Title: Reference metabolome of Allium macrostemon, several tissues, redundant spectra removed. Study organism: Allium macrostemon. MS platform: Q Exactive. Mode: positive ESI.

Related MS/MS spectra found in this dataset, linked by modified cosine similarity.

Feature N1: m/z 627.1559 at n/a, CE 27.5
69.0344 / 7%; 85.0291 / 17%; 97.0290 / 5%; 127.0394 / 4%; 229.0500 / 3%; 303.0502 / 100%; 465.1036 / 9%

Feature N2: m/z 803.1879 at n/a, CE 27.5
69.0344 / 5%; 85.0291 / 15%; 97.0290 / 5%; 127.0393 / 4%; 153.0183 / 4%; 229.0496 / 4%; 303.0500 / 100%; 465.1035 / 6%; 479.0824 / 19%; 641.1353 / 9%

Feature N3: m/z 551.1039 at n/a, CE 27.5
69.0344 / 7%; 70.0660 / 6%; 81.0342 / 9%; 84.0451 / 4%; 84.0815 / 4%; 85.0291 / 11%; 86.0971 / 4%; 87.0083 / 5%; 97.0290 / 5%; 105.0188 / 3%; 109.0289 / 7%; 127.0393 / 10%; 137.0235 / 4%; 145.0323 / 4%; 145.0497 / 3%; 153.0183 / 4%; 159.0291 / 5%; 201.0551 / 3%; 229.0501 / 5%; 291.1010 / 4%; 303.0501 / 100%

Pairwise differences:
N2 - N1: 176.0320 (+C6H8O6)
N1 - N3: 76.0520 (+C3H8O2)

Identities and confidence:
N1: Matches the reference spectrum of Quercetin 3-O-sophoroside. Formula C27H30O17, ion [M+H]+, structure O=c1c(OC2OC(CO)C(O)C(O)C2OC2OC(CO)C(O)C(O)C2O)c(-c2ccc(O)c(O)c2)oc2cc(O)cc(O)c12. Ambiguous: Quercetin 3-gentiobioside (O=c1c(OC2OC(COC3OC(CO)C(O)C(O)C3O)C(O)C(O)C2O)c(-c2ccc(O)c(O)c2)oc2cc(O)cc(O)c12) fits too.
N2: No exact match. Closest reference: Quercetin 3-O-beta-D-glucose-7-O-beta-D-gentiobioside, O=c1c(OC2OC(CO)C(O)C(O)C2O)c(-c2ccc(O)c(O)c2)oc2cc(OC3OC(COC4OC(CO)C(O)C(O)C4O)C(O)C(O)C3O)cc(O)c12 ([M+H]+ 789.2084), shifted by +13.9793 (+O -H2). That gives C33H38O23 ([M+H]+). Suggests CH2 oxidized to a carbonyl. The scaffold is a hypothesis.
N3: Putatively Quercetin 3-O-malonylglucoside (C24H22O15, [M+H]+): O=C(O)CC(=O)OCC1OC(Oc2c(-c3ccc(O)c(O)c3)oc3cc(O)cc(O)c3c2=O)C(O)C(O)C1O No standard was run, so an isomer is possible.
